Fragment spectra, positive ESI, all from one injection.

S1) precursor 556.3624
tall (> 25 %): 166.0850 [C9H12NO2+], 337.2531, 502.3313 [C33H44NO3+ (3 H2O lost)], 503.3343 | medium (5–25 %): 120.0793 [C8H10N+], 209.1315 [C16H17+], 211.1470 [C16H19+], 319.2425, 338.2562, 520.3430, 521.3475 | short (≤ 5 %): 107.0841 [C8H11+], 119.0849 [C9H11+], 143.0834, 145.1004 [C11H13+], 157.0990 [C12H13+], 159.1147 [C12H15+], 167.0884, 171.1159 [C13H15+], 183.1157, 199.1453, 213.1649, 227.1418 [C16H19O+], 248.1273 [C14H18NO3+], 255.1721 [C18H23O+], 355.2621 [C24H35O2+], 504.3357, 538.3520
ID: Level 3: C33H49NO6 | [M+H]+ | Phe-CA or isomer | CC(CCC(=O)NC(Cc1ccccc1)C(=O)O)C1CCC2C3C(O)CC4CC(O)CCC4(C)C3CC(O)C12C. Retention 3.8 min.

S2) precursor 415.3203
tall (> 25 %): 397.3096 [C27H41O2+ (H2O lost)] | medium (5–25 %): 95.0844 [C7H11+], 105.0657, 143.0839 [C11H11+], 145.1011 [C11H13+], 161.1314 [C12H17+], 199.1495, 214.1671, 254.2032, 255.2099 [C19H27+], 289.2191, 398.3154, 415.3259 | short (≤ 5 %): 107.0859 [C8H11+], 109.1033, 129.0726, 133.0997 [C10H13+], 142.0731, 157.0979, 159.1125, 171.1149 [C13H15+], 173.1327 [C13H17+], 215.1811, 227.1844, 229.1936 [C17H25+], 239.1756, 241.1923 [C18H25+], 315.2307 [C21H31O2+]
ID: [M+H-2H2O]+, C27H46O5, CC(CCCC(C)C1CCC2C3C(O)CC4CC(O)CCC4(C)C3CC(O)C12C)C(=O)O, trihydroxycholestanoic acid [level 2]. Class: Lipids and lipid-like molecules / Steroids and steroid derivatives. Retention 4.3 min.

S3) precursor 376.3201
tall (> 25 %): 376.3205 [precursor] | medium (5–25 %): 149.0587 [C9H9O2+], 163.0727, 359.2946 [C24H39O2+ (NH3 lost)] | short (≤ 5 %): 115.0535 [C9H7+], 117.0681 [C9H9+], 123.0438 [C7H7O2+], 131.0491 [C9H7O+], 131.0831, 137.0562, 145.0628 [C10H9O+], 151.0727, 159.0794 [C11H11O+], 164.0804, 177.0883, 178.0934, 187.1073, 191.1065 [C12H15O2+], 360.2958, 361.3004
ID: Ion formula C24H42NO2+; adduct and structure open. Likely class: Carboxylic acids and derivatives. Confidence 1.00. Retention 4.9 min.

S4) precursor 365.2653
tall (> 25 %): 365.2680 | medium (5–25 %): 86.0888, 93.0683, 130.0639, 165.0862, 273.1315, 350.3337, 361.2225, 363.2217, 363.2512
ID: No confident match or formula. Retention 5.1 min.

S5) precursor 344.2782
tall (> 25 %): 76.0379 [C2H6NO2+], 326.2649 [C19H36NO3+ (H2O lost)] | medium (5–25 %): 83.0799, 86.0956 [C5H12N+], 90.0572, 109.0952, 111.0800 [C7H11O+], 115.0719, 144.0951, 149.1300, 150.1378, 161.1418, 163.1102 [C11H15O+], 175.0856, 177.1642, 194.0145, 233.2234 [C17H29+], 234.0852, 289.1309, 303.7047, 307.2688, 321.6808, 326.1910, 327.2660, 328.2751, 330.8929, 342.2427, 344.2760 [precursor]
ID: Ion formula C19H38NO4+; adduct and structure open. Likely class: Carboxylic acids and derivatives. Confidence 1.00. Retention 5.3 min.

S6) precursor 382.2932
tall (> 25 %): 120.0644 [C4H10NO3+] | medium (5–25 %): 80.9477, 81.0702 [C6H9+], 95.0858 [C7H11+], 102.0549 [C4H8NO2+], 107.0819, 121.0673, 123.1157 [C9H15+], 135.1142, 146.9951, 147.1154 [C11H15+], 149.1309 [C11H17+], 153.0253, 163.1075, 175.1517, 178.1642, 203.1482, 231.0915, 245.1337, 245.2222, 263.2410, 283.1177, 299.2503, 331.1499, 357.1998, 364.2798 [C22H38NO3+ (H2O lost)], 365.2993, 380.3345
ID: Ion formula C22H40NO4+; adduct and structure open. Likely class: Carboxylic acids and derivatives. Confidence 0.99. Retention 5.4 min.

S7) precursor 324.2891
tall (> 25 %): 324.2894 [precursor] | medium (5–25 %): 81.0689 [C6H9+], 245.2244 [C18H29+ (C2H9NO2 lost)], 263.2357 [C18H31O+ (C2H7NO lost)], 306.2782 [C20H36NO+ (H2O lost)], 307.2628 [C20H35O2+ (NH3 lost)] | short (≤ 5 %): 79.0524, 83.0840 [C6H11+], 93.0678, 95.0838 [C7H11+], 97.0992, 107.0840 [C8H11+], 109.1002 [C8H13+], 119.0824, 121.0974, 123.1155 [C9H15+], 133.1024, 135.1155 [C10H15+], 137.1307 [C10H17+], 149.1321 [C11H17+], 161.1303 [C12H17+], 165.1616 [C12H21+], 175.1470 [C13H19+], 214.1800 [C12H24NO2+], 240.1947 [C14H26NO2+ (C6H12 lost)], 246.2282, 264.2405, 308.2675
ID: Ion formula C20H38NO2+; adduct and structure open. Confidence 1.00. Retention 5.5 min.

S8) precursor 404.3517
tall (> 25 %): 149.0584 [C9H9O2+], 404.3517 [precursor] | medium (5–25 %): 131.0474 [C9H7O+], 137.0567, 145.0630 [C10H9O+], 151.0744 [C9H11O2+], 163.0754 [C10H11O2+], 385.3118, 387.3242 [C26H43O2+ (NH3 lost)] | short (≤ 5 %): 103.0528 [C8H7+], 105.0686 [C8H9+], 115.0516, 123.0405, 132.0885, 135.1231, 149.1297, 150.0636, 159.0752, 161.0567, 164.0788, 177.0895 [C11H13O2+], 185.1281, 201.1651, 362.2335, 385.3423, 386.3083, 388.3251, 402.3600
ID: Ion formula C26H46NO2+; adduct and structure open. Likely class: Carboxylic acids and derivatives. Confidence 1.00. Retention 5.5 min.

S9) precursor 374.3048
tall (> 25 %): 121.0636 [C8H9O+], 374.3045 [precursor] | medium (5–25 %): 79.0192, 83.0837, 93.0699 [C7H9+], 95.0823, 103.0533 [C8H7+], 122.0689, 138.0895 [C8H12NO+], 231.0984, 261.2217, 270.0353, 321.2664 | short (≤ 5 %): 97.1021, 121.1005 [C9H13+], 130.0456, 135.0673, 139.0880, 151.1429, 175.1463, 191.1818, 261.1081, 272.1660, 317.1260, 337.2054, 349.2871, 355.2565, 359.3103
ID: C24H40NO2+; most likely C24H39NO2 as [M+H]+. No structure assigned. Confidence 0.94. Retention 6.0 min.

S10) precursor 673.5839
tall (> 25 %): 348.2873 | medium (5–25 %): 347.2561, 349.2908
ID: Ion formula C40H78N2NaO4+; adduct and structure open. Confidence 0.95. Retention 6.1 min.

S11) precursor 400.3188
tall (> 25 %): 121.0641 [C8H9O+], 138.0895 [C8H12NO+], 400.3186 [precursor] | medium (5–25 %): 93.0686 [C7H9+], 122.0667, 166.0861 [C9H12NO2+] | short (≤ 5 %): 79.0416, 79.0540 [C6H7+], 97.0976, 105.0439, 107.0830, 109.0989, 111.0781, 120.0906, 124.0855, 136.0667, 139.0905, 149.0571, 206.1193, 217.2013, 246.2410 [C14H32NO2+], 259.0497, 290.2132, 303.9900, 311.2911, 318.2245, 341.2807, 383.2978
ID: C26H42NO2+; most likely C26H41NO2 as [M+H]+. No structure assigned. Likely class: Phenols. Confidence 0.73. Retention 6.3 min.

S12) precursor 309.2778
tall (> 25 %): 83.0839 [C6H11+], 97.1005 [C7H13+], 109.0999 [C8H13+], 119.0833, 245.2257 [C18H29+ (C2H8O2 lost)], 263.2379, 264.2407, 309.2792 [precursor] | medium (5–25 %): 81.0680, 95.0804, 97.0605, 111.1155 [C8H15+], 121.0993 [C9H13+], 123.1146, 135.1162 [C10H15+], 139.1117 [C9H15O+], 143.1073, 147.1171 [C11H15+], 149.1334, 161.1325 [C12H17+], 163.1472 [C12H19+], 165.1273 [C11H17O+], 165.1596, 167.1385, 179.1448, 189.1577, 221.2208, 246.2329 [C18H30+•]
ID: C20H37O2+; most likely C20H36O2 as [M+H]+. No structure assigned. Likely class: Fatty Acyls. Confidence 0.96. Retention 6.5 min.

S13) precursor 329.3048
tall (> 25 %): 83.0839 [C6H11+], 97.1000 [C7H13+], 111.1157 [C8H15+], 121.1003 [C9H13+], 135.1159 [C10H15+], 149.1306 [C11H17+], 247.2420 [C18H31+ (C2H10O3 lost)], 265.2524 [C18H33O+ (C2H8O2 lost)], 311.2941 [C20H39O2+ (H2O lost)] | medium (5–25 %): 79.0523, 81.0679, 85.0996 [C6H13+], 93.0676, 95.0841 [C7H11+], 97.0646 [C6H9O+], 107.0838 [C8H11+], 109.1001 [C8H13+], 111.0791 [C7H11O+], 123.1165 [C9H15+], 125.0941 [C8H13O+], 125.1317 [C9H17+], 139.1117 [C9H15O+], 151.1479 [C11H19+], 163.1488, 177.1631 [C13H21+], 248.2458, 266.2551, 312.2983
ID: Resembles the [M+H]+ spectrum of MG 18:1 (m/z 357.2999); the precursor differs by -CO. Ion C20H41O3+, neutral C20H40O3. The formula is firmer than the structure. Retention 6.9 min.

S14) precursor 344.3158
tall (> 25 %): 299.2581 [C18H35O3+ (C2H7N lost)], 300.2643 | medium (5–25 %): 83.0828, 84.0785, 95.0828, 97.0622, 97.0987, 110.1071, 115.0698, 119.0848 [C9H11+], 123.1124, 135.1222, 141.1263 [C9H17O+], 149.1329, 155.1009, 160.0102, 165.1215, 236.2485, 245.2249 [C18H29+ (C2H13NO3 lost)], 253.2500 [C17H33O+ (C3H9NO2 lost)], 263.2324, 281.2485, 283.2578, 299.2110, 327.2891 [C20H39O3+ (NH3 lost)] | short (≤ 5 %): 109.0975, 137.1311 [C10H17+], 169.1702
ID: Ion formula C20H42NO3+; adduct and structure open. Confidence 0.93. Retention 7.1 min.
Chance of each structure for C20H38O3 [M+NH4]+: ethyl 10-oxooctadecanoate, CCCCCCCCC(=O)CCCCCCCCC(=O)OCC, p=0.10 | ethyl 8-oxooctadecanoate, CCCCCCCCCCC(=O)CCCCCCC(=O)OCC, p=0.04 | ethyl 12-oxooctadecanoate, CCCCCCC(=O)CCCCCCCCCCC(=O)OCC, p=0.04 | other, p=0.82

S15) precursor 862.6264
tall (> 25 %): 264.2683 [C18H34N+], 520.5085 [C34H66NO2+], 521.5099, 844.6152 [C46H86NO12+ (H2O lost)] | medium (5–25 %): 252.2679 [C17H34N+], 265.2734, 282.2791 [C18H36NO+], 283.2844, 502.5016, 522.5178 [C34H68NO2+], 845.6237 | short (≤ 5 %): 256.2631 [C16H34NO+], 441.2964, 442.3045, 503.4977, 538.5229, 693.4998
ID: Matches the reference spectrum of Hex2Cer 18:1;O2/16:0: C46H87NO13, ion [M+H]+. Compound class: dihexosylceramide. Retention 8.2 min.

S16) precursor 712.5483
tall (> 25 %): 414.3005 [C26H40NO3+], 415.3003 [C23H43O6+] | medium (5–25 %): 81.0691 [C6H9+], 145.0999 [C11H13+], 158.0808 [C7H12NO3+], 201.1624 [C15H21+], 215.1783 [C16H23+], 264.2663 [C18H34N+], 339.2679 [C24H35O+], 710.5247 | short (≤ 5 %): 95.0873, 107.0827, 119.0848, 121.0993, 147.1169, 159.1168, 175.1469, 215.1496, 292.1877, 415.3865, 416.2749, 416.3163, 432.3096 [C26H42NO4+], 454.2833, 518.4949, 536.5044, 694.5417, 698.5508
ID: C44H74NO6+; most likely C44H73NO6 as [M+H]+. No structure assigned. Likely class: Steroids and steroid derivatives. Confidence 0.91. Retention 8.4 min.
Chance of each structure for C44H73NO6 [M+H]+: CCCCCC=CCC=CCCCCCCCC(=O)OC1CCC2(C)C(CCC3C2CC(O)C2(C)C(C(C)CCC(=O)NCC(=O)O)CCC32)C1, p=0.48 | other, p=0.52

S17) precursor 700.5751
tall (> 25 %): 264.2693, 520.5111, 682.5651 | medium (5–25 %): 252.2694, 265.2731, 282.2794 [C18H36NO+], 502.4997, 503.5042, 521.5140, 683.5676 | short (≤ 5 %): 256.2658, 266.2778, 490.4999, 504.5184, 522.5175, 684.5692
ID: Lipid: HexCer 18:1;O2/16:0 (C40H77NO8, [M+H]+). Retention 8.6 min.

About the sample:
Sample origin: Homo sapiens
Acquired on: maXis
This injection: extract: methanol-water (1:1); material: feces; clinical group: healthy; method: reverse phase C18, ESI positive, maXis II
Data set: twin study
Keywords: fecal, NAFLD, twins
MassIVE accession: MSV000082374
